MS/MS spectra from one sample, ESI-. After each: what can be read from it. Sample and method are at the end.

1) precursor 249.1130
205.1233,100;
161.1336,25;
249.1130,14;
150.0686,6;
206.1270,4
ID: Likely formula C14H18O4 ([M-H]-, ion C14H17O4-). Collision energy 27.5.

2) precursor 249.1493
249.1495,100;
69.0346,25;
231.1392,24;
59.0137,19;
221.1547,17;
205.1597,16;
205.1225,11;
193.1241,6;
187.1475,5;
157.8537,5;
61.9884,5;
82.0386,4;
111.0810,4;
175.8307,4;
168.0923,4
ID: Assigned ions: 231.1392 C15H19O2-, 69.0346 C4H5O-, 59.0137 C2H3O2-. The ion is C15H21O3-. Likely class: Fatty Acyls. Collision energy 27.5.

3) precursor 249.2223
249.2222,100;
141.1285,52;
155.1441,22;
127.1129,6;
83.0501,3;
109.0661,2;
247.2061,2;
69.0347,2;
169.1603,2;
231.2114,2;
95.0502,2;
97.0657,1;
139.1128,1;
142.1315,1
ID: Peaks explained: 155.1441 C10H19O-, 141.1285 C9H17O-. Likely formula C17H30O ([M-H]-, ion C17H29O-). Collision energy 27.5.
Candidates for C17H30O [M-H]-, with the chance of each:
  2-[(2Z,5Z)-hepta-2,5-dienyl]-3-octyloxirane, CC=CCC=CCC1OC1CCCCCCCC 31%
  heptadeca-1,3,5-trien-1-ol, CCCCCCCCCCCC=CC=CC=CO 7%
  2-hexa-2,5-dienyl-3-nonyloxirane, C=CCC=CCC1OC1CCCCCCCCC 6%
  heptadeca-1,16-dien-3-one, C=CCCCCCCCCCCCCC(=O)C=C 4%
  other 52%

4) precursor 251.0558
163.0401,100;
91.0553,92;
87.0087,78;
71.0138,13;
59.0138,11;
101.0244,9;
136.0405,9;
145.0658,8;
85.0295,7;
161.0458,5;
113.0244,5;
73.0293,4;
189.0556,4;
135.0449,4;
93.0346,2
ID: The ion is C12H11O6-. Collision energy 27.5.

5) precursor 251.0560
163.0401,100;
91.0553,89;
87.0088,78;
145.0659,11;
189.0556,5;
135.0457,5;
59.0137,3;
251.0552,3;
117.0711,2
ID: Main product ions: 189.0556 C11H9O3-, 163.0401 C9H7O3-, 145.0659 C10H9O-, 135.0457 C8H7O2-, 91.0553 C7H7-, 87.0088 C3H3O3-. The ion is C12H11O6-. Collision energy 27.5.

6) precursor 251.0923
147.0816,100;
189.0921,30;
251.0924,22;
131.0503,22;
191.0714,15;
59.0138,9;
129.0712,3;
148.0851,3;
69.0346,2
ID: The ion is C13H15O5-. Collision energy 27.5.

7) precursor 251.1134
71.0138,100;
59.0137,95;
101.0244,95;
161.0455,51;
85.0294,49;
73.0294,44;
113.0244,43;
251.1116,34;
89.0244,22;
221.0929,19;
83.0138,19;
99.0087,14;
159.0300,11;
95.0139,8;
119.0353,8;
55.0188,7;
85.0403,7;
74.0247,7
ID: The ion is C10H19O7-. Collision energy 27.5.

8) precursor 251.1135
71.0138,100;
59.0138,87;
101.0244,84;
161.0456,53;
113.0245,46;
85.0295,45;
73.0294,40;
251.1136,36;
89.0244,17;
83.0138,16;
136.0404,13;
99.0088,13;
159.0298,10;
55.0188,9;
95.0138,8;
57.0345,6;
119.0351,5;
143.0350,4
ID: Likely formula C10H20O7 ([M-H]-, ion C10H19O7-). Collision energy 27.5.

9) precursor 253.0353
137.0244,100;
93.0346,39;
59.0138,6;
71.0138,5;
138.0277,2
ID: Likely formula C11H10O7 ([M-H]-, ion C11H9O7-). Collision energy 27.5.
Candidates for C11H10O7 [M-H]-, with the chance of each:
  2-(4-hydroxybenzoyl)oxybutanedioic acid, O=C(O)CC(OC(=O)c1ccc(O)cc1)C(=O)O 10%
  2-(2-hydroxybenzoyl)oxybutanedioic acid, O=C(O)CC(OC(=O)c1ccccc1O)C(=O)O (in silico) 5%
  other 85%

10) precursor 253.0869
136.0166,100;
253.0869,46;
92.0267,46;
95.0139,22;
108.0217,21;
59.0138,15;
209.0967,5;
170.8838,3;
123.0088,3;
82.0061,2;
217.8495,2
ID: Likely formula C16H14O3 ([M-H]-, ion C16H13O3-). Likely class: Benzene and substituted derivatives. Collision energy 27.5.
Candidates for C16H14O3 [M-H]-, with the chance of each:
  [(E)-3-phenylprop-2-enyl] 4-hydroxybenzoate, O=C(OCC=Cc1ccccc1)c1ccc(O)cc1 26%
  1-phenylprop-2-enyl 4-hydroxybenzoate, C=CC(OC(=O)c1ccc(O)cc1)c1ccccc1 10%
  (4-ethenylphenyl)methyl 4-hydroxybenzoate, C=Cc1ccc(COC(=O)c2ccc(O)cc2)cc1 5%
  4-[(E)-3-phenylprop-2-enoxy]benzoic acid, O=C(O)c1ccc(OCC=Cc2ccccc2)cc1 4%
  other 55%

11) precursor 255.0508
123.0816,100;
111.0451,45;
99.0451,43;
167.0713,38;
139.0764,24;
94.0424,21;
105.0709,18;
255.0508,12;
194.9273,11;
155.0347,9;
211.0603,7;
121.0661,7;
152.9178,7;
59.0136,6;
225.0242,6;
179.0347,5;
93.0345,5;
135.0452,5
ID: Likely formula C11H12O7 ([M-H]-, ion C11H11O7-). Collision energy 27.5.
Candidates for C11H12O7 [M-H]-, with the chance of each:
  O=C(O)C=C1OC(=O)C(CCCCC(=O)O)=C1O 15%
  other 85%

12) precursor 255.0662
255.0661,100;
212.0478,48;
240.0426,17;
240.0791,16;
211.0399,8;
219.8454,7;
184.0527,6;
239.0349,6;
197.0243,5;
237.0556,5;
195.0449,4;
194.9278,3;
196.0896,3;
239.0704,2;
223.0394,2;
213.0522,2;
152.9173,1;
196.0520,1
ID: The ion is C15H11O4-. Collision energy 27.5.

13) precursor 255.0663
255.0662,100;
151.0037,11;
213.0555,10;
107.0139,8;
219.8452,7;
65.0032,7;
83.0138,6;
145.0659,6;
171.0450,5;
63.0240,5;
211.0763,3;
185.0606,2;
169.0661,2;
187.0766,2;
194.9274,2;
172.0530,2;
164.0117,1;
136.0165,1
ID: Neutral formula C15H12O4 ([M-H]-); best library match Pinocembrin, SMILES O=C1CC(c2ccccc2)Oc2cc(O)cc(O)c21. Class: Flavonoids. Collision energy 27.5.

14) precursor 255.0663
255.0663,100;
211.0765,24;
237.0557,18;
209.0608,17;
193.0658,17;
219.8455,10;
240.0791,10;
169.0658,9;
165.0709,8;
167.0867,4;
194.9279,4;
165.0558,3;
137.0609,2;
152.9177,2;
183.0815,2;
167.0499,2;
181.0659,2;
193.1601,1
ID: Fragment formulas: 237.0557 C15H9O3-, 211.0765 C14H11O2-, 209.0608 C14H9O2-, 193.0658 C14H9O-. The ion is C15H11O4-. Collision energy 27.5.

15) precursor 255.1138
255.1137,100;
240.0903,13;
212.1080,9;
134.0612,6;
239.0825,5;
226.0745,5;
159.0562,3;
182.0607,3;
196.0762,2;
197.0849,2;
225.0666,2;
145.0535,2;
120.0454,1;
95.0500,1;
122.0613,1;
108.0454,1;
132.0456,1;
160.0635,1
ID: Fragments: 239.0825 C14H11N2O2-, 212.1080 C14H14NO-, 196.0762 C13H10NO-, 182.0607 C12H8NO-, 159.0562 C9H7N2O-, 134.0612 C8H8NO-. Likely formula C15H16N2O2 ([M-H]-, ion C15H15N2O2-). Collision energy 27.5.

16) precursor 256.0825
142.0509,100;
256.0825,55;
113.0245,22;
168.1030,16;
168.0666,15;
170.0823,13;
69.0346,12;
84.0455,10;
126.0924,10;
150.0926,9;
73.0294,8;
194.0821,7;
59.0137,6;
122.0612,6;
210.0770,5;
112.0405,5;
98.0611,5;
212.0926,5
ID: The ion is C11H14NO6-. Collision energy 27.5.

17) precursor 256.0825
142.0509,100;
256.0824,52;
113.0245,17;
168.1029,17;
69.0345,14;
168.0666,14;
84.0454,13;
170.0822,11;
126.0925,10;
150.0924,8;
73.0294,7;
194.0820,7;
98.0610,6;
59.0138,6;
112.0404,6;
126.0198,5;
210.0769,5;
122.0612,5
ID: The ion is C11H14NO6-. Collision energy 27.5.

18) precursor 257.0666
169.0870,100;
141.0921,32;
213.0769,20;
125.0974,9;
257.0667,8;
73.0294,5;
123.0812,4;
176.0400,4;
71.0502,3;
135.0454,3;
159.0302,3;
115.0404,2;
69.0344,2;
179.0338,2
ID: Main product ions: 213.0769 C10H13O5-, 169.0870 C9H13O3-, 141.0921 C8H13O2-, 125.0974 C8H13O-, 123.0812 C8H11O-, 73.0294 C3H5O2-. Likely formula C11H14O7 ([M-H]-, ion C11H13O7-). Collision energy 27.5.
Candidates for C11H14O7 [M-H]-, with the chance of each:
  CC1C(=O)OC(=O)C1CC(C)(CC(=O)O)C(=O)O 31%
  CC(C(=O)O)C(CC1C(=O)OC(=O)C1C)C(=O)O 8%
  4-acetyl-2,4-dimethylcyclobutane-1,2,3-tricarboxylic acid, CC(=O)C1(C)C(C(=O)O)C(C)(C(=O)O)C1C(=O)O 6%
  other 55%

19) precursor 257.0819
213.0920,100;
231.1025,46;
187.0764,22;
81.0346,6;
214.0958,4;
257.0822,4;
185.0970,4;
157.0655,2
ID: The ion is C15H13O4-. Collision energy 27.5.

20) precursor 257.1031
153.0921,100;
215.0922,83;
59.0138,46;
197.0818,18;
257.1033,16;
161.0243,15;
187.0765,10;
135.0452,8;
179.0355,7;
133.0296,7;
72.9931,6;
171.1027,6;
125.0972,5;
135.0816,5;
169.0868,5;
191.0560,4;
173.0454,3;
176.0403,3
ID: Fragment formulas: 215.0922 C10H15O5-, 153.0921 C9H13O2-, 59.0138 C2H3O2-. The ion is C12H17O6-. Collision energy 27.5.

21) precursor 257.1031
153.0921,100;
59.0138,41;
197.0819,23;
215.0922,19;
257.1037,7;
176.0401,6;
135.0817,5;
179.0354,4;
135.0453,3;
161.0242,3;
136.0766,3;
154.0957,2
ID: Peaks explained: 153.0921 C9H13O2-, 59.0138 C2H3O2-. The ion is C12H17O6-. Collision energy 27.5.

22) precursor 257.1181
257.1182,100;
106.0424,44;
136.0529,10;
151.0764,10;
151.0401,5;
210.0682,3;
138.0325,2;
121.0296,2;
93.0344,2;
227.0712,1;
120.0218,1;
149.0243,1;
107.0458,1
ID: Assigned ions: 151.0764 C9H11O2-, 151.0401 C8H7O3-, 121.0296 C7H5O2-. The ion is C16H17O3-. Likely class: Stilbenes. Collision energy 27.5.

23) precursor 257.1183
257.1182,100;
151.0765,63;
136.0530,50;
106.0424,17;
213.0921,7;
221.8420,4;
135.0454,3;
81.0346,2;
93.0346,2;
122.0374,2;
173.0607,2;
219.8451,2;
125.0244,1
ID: Peaks explained: 151.0765 C9H11O2-, 135.0454 C8H7O2-, 125.0244 C6H5O3-, 93.0346 C6H5O-. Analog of Batatasin IV (COc1cc(O)cc(CCc2ccccc2O)c1); mass difference +14.0157, +CH2. Likely C16H18O3, observed as [M-H]-. Suggests one more CH2 (methylated form or homolog). Treat the relationship as a lead only. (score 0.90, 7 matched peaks). Collision energy 27.5.

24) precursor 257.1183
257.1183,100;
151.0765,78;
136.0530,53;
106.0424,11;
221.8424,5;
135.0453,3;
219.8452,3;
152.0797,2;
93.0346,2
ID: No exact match. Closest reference: Batatasin IV, COc1cc(O)cc(CCc2ccccc2O)c1 ([M-H]- 243.1027), shifted by +14.0157 (+CH2). Likely C16H18O3, observed as [M-H]-. Reads as one more CH2 (methylated form or homolog). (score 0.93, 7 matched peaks). Collision energy 27.5.

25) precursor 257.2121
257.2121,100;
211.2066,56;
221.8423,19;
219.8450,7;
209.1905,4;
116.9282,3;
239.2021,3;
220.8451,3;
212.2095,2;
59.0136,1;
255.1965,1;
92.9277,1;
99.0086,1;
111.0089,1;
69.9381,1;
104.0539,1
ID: The ion is C15H29O3-. Likely class: Fatty Acyls. Collision energy 27.5.

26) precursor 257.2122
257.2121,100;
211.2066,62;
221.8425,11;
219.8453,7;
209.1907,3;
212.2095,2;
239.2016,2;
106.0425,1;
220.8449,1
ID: The ion is C15H29O3-. Likely class: Fatty Acyls. Collision energy 27.5.

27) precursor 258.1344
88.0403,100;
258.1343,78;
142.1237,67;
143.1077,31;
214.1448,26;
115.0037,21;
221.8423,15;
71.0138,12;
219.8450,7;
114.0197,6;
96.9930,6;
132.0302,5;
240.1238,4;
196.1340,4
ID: The ion is C12H20NO5-. Likely class: Carboxylic acids and derivatives. Collision energy 27.5.

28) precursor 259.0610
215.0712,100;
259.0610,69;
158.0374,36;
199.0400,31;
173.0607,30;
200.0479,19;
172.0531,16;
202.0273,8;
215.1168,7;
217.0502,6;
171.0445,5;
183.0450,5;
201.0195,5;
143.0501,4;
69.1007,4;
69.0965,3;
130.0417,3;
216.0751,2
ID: The ion is C14H11O5-. Collision energy 27.5.

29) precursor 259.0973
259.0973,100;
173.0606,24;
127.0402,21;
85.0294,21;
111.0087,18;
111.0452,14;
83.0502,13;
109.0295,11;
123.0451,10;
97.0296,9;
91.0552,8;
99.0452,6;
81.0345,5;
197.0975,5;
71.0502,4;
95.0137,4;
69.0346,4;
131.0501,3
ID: Peaks explained: 173.0606 C11H9O2-, 127.0402 C6H7O3-, 111.0087 C5H3O3-, 85.0294 C4H5O2-. The ion is C15H15O4-. Collision energy 27.5.

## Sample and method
Source given for the study: Stemona japonica
MS platform: Q Exactive
Dataset: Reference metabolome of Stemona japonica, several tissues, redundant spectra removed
